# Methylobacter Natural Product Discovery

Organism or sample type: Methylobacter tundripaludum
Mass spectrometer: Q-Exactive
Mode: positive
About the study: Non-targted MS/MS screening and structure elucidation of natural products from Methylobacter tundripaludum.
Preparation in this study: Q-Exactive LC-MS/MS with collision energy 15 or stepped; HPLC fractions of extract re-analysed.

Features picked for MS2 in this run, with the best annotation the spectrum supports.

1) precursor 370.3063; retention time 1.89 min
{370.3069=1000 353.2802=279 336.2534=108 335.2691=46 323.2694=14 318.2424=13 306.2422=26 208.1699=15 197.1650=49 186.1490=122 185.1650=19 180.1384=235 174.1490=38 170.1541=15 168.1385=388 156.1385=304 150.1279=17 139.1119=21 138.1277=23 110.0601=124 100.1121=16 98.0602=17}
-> Ion C20H40N3O3+, likely [M+H]+ of C20H39N3O3; structure open.
Annotated peaks: 370.3069 = C20H40N3O3+ (precursor); 353.2802 = C20H37N2O3+ loss of NH3; 335.2691 = C20H35N2O2+ loss of H2O + NH3; 306.2422 = C19H32NO2+ loss of CH8N2O; 197.1650 = C11H21N2O+ loss of C9H19NO2; 186.1490 = C10H20NO2+ loss of C10H20N2O; 185.1650 = C10H21N2O+ loss of C10H19NO2; 180.1384 = C11H18NO+ loss of C9H22N2O2; 174.1490 = C9H20NO2+ loss of C11H20N2O; 156.1385 = C9H18NO+; 150.1279 = C10H16N+; 139.1119 = C9H15O+; 138.1277 = C9H16N+; 110.0601 = C6H8NO+; 100.1121 = C6H14N+; 98.0602 = C5H8NO+

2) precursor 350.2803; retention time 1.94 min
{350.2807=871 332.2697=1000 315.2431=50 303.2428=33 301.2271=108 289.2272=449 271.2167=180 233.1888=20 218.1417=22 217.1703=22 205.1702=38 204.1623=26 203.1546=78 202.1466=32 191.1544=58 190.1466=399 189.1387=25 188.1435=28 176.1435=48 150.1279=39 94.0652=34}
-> Ion C20H36N3O2+, likely [M+H]+ of C20H35N3O2; structure open.
Annotated peaks: 350.2807 = C20H36N3O2+ (precursor); 332.2697 = C20H34N3O+ loss of H2O; 315.2431 = C20H31N2O+ loss of H2O + NH3; 301.2271 = C19H29N2O+ loss of CH7NO; 289.2272 = C18H29N2O+ loss of C2H7NO; 271.2167 = C18H27N2+ loss of C2H9NO2; 203.1546 = C13H19N2+ loss of C7H17NO2; 191.1544 = C12H19N2+ loss of C8H17NO2; 190.1466 = C12H18N2+•; 176.1435 = C12H18N+ loss of C8H18N2O2

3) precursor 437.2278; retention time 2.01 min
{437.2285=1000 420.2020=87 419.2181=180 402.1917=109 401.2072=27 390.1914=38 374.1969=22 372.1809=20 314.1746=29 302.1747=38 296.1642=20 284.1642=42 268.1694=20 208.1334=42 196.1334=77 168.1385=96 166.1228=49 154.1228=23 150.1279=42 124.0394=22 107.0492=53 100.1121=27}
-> Ion C22H33N2O7+, likely [M+H]+ of C22H32N2O7; structure open.
Annotated peaks: 437.2285 = C22H33N2O7+ (precursor); 420.2020 = C22H30NO7+ loss of NH3; 419.2181 = C22H31N2O6+ loss of H2O; 402.1917 = C22H28NO6+ loss of H2O + NH3; 401.2072 = C22H29N2O5+ loss of 2 H2O; 390.1914 = C21H28NO6+ loss of CH5NO; 374.1969 = C21H28NO5+ loss of CH5NO2; 372.1809 = C21H26NO5+ loss of CH7NO2; 314.1746 = C19H24NO3+ loss of C3H9NO4; 302.1747 = C18H24NO3+ loss of C4H9NO4; 296.1642 = C19H22NO2+ loss of C3H11NO5; 284.1642 = C18H22NO2+ loss of C4H11NO5; 268.1694 = C18H22NO+ loss of C4H11NO6; 208.1334 = C12H18NO2+; 196.1334 = C11H18NO2+; 166.1228 = C10H16NO+; 154.1228 = C9H16NO+; 150.1279 = C10H16N+; 124.0394 = C6H6NO2+; 107.0492 = C7H7O+; 100.1121 = C6H14N+

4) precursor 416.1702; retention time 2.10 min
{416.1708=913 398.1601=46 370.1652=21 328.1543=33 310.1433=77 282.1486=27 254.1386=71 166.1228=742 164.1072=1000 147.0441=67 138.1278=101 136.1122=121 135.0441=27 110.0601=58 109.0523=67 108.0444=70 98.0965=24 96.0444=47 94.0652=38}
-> Ion C22H26NO7+, likely [M+H]+ of C22H25NO7; structure open.
Annotated peaks: 416.1708 = C22H26NO7+ (precursor); 398.1601 = C22H24NO6+ loss of H2O; 310.1433 = C19H20NO3+ loss of C3H6O4; 254.1386 = C13H20NO4+ loss of C9H6O3; 166.1228 = C10H16NO+; 164.1072 = C10H14NO+; 147.0441 = C9H7O2+; 138.1278 = C9H16N+; 136.1122 = C9H14N+; 110.0601 = C6H8NO+; 108.0444 = C6H6NO+; 96.0444 = C5H6NO+

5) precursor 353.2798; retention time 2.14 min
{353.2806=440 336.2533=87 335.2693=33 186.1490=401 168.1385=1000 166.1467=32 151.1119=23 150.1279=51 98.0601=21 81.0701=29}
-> The ion is C20H37N2O3+.
Annotated peaks: 353.2806 = C20H37N2O3+ (precursor); 336.2533 = C20H34NO3+ loss of NH3; 186.1490 = C10H20NO2+ loss of C10H17NO; 150.1279 = C10H16N+

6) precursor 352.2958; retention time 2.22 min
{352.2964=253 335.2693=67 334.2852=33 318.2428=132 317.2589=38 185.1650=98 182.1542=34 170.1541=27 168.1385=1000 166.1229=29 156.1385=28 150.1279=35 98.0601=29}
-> The ion is C20H38N3O2+.
Annotated peaks: 352.2964 = C20H38N3O2+ (precursor); 335.2693 = C20H35N2O2+ loss of NH3; 185.1650 = C10H21N2O+ loss of C10H17NO

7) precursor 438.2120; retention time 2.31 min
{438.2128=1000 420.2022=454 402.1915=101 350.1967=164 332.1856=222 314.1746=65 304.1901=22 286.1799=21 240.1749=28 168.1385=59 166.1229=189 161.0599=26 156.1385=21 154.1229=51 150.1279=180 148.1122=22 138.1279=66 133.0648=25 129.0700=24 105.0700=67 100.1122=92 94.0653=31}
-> The ion is C22H32NO8+.
Annotated peaks: 438.2128 = C22H32NO8+ (precursor); 420.2022 = C22H30NO7+ loss of H2O; 402.1915 = C22H28NO6+ loss of 2 H2O; 350.1967 = C19H28NO5+ loss of C3H4O3; 332.1856 = C19H26NO4+ loss of C3H6O4; 314.1746 = C19H24NO3+ loss of C3H8O5; 304.1901 = C18H26NO3+ loss of C4H6O5; 286.1799 = C18H24NO2+ loss of C4H8O6; 240.1749 = C17H22N+ loss of C5H10O8; 166.1229 = C10H16NO+; 161.0599 = C10H9O2+; 156.1385 = C9H18NO+; 154.1229 = C9H16NO+; 150.1279 = C10H16N+; 148.1122 = C10H14N+; 138.1279 = C9H16N+; 133.0648 = C9H9O+; 129.0700 = C10H9+; 105.0700 = C8H9+; 100.1122 = C6H14N+; 94.0653 = C6H8N+

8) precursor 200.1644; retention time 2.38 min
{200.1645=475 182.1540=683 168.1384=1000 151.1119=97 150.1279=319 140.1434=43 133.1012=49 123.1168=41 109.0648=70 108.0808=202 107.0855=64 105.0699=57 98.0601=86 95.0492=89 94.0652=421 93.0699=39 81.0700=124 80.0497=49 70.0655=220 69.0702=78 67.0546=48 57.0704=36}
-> The ion is C11H22NO2+.
Annotated peaks: 200.1645 = C11H22NO2+ (precursor); 182.1540 = C11H20NO+ loss of H2O; 151.1119 = C10H15O+ loss of CH7NO; 150.1279 = C10H16N+ loss of CH6O2; 140.1434 = C9H18N+ loss of C2H4O2; 133.1012 = C10H13+ loss of CH9NO2; 123.1168 = C9H15+ loss of C2H7NO2; 109.0648 = C7H9O+ loss of C4H13NO; 108.0808 = C7H10N+ loss of C4H12O2; 107.0855 = C8H11+ loss of C3H11NO2; 105.0699 = C8H9+ loss of C3H13NO2; 98.0601 = C5H8NO+ loss of C6H14O; 95.0492 = C6H7O+ loss of C5H15NO; 94.0652 = C6H8N+ loss of C5H14O2; 81.0700 = C6H9+ loss of C5H13NO2; 80.0497 = C5H6N+ loss of C6H16O2; 70.0655 = C4H8N+ loss of C7H14O2; 69.0702 = C5H9+ loss of C6H13NO2; 67.0546 = C5H7+ loss of C6H15NO2

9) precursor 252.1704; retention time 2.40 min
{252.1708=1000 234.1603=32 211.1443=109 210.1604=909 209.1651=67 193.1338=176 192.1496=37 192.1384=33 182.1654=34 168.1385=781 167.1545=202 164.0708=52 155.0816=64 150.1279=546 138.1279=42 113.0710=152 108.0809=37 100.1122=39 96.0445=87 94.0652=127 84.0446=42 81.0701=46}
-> Ion C13H22N3O2+, likely [M+H]+ of C13H21N3O2; structure open.
Annotated peaks: 252.1708 = C13H22N3O2+ (precursor); 211.1443 = C11H19N2O2+ loss of C2H3N; 210.1604 = C11H20N3O+ loss of C2H2O; 209.1651 = C12H21N2O+ loss of HNCO; 193.1338 = C11H17N2O+ loss of C2H5NO; 192.1496 = C11H18N3+ loss of C2H4O2; 167.1545 = C10H19N2+ loss of C3H3NO2; 164.0708 = C9H10NO2+ loss of C4H12N2; 155.0816 = C7H11N2O2+ loss of C6H11N; 150.1279 = C10H16N+ loss of C3H6N2O2; 138.1279 = C9H16N+ loss of C4H6N2O2; 113.0710 = C5H9N2O+ loss of C8H13NO; 108.0809 = C7H10N+ loss of C6H12N2O2; 100.1122 = C6H14N+ loss of C7H8N2O2; 96.0445 = C5H6NO+ loss of C8H16N2O; 94.0652 = C6H8N+ loss of C7H14N2O2; 84.0446 = C4H6NO+ loss of C9H16N2O; 81.0701 = C6H9+ loss of C7H13N3O2

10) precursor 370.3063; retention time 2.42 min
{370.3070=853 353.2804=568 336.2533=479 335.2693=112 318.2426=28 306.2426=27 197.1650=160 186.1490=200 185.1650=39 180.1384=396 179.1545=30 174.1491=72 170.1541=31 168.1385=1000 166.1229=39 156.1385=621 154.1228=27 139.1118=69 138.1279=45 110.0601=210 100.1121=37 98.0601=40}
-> Ion C20H40N3O3+, likely [M+H]+ of C20H39N3O3; structure open.
Annotated peaks: 370.3070 = C20H40N3O3+ (precursor); 353.2804 = C20H37N2O3+ loss of NH3; 335.2693 = C20H35N2O2+ loss of H2O + NH3; 197.1650 = C11H21N2O+ loss of C9H19NO2; 186.1490 = C10H20NO2+ loss of C10H20N2O; 180.1384 = C11H18NO+ loss of C9H22N2O2; 174.1491 = C9H20NO2+ loss of C11H20N2O; 156.1385 = C9H18NO+; 139.1118 = C9H15O+; 138.1279 = C9H16N+; 110.0601 = C6H8NO+

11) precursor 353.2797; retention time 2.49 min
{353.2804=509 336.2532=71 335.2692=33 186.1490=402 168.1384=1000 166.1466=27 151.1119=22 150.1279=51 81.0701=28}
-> The ion is C20H37N2O3+.
Annotated peaks: 353.2804 = C20H37N2O3+ (precursor); 336.2532 = C20H34NO3+ loss of NH3; 186.1490 = C10H20NO2+ loss of C10H17NO; 150.1279 = C10H16N+

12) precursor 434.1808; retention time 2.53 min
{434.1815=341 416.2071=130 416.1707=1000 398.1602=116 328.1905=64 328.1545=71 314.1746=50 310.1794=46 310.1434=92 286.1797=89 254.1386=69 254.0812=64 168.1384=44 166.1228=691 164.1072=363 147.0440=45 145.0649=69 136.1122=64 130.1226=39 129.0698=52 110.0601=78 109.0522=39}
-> The ion is C22H28NO8+.
Annotated peaks: 434.1815 = C22H28NO8+ (precursor); 416.1707 = C22H26NO7+ loss of H2O; 398.1602 = C22H24NO6+ loss of 2 H2O; 328.1905 = C20H26NO3+ loss of C2H2O5; 328.1545 = C19H22NO4+ loss of C3H6O4; 314.1746 = C19H24NO3+ loss of C3H4O5; 310.1794 = C20H24NO2+ loss of C2H4O6; 310.1434 = C19H20NO3+ loss of C3H8O5; 286.1797 = C18H24NO2+ loss of C4H4O6; 254.1386 = C13H20NO4+ loss of C9H8O4; 254.0812 = C15H12NO3+ loss of C7H16O5; 166.1228 = C10H16NO+; 164.1072 = C10H14NO+; 147.0440 = C9H7O2+; 145.0649 = C10H9O+; 136.1122 = C9H14N+; 129.0698 = C10H9+; 110.0601 = C6H8NO+
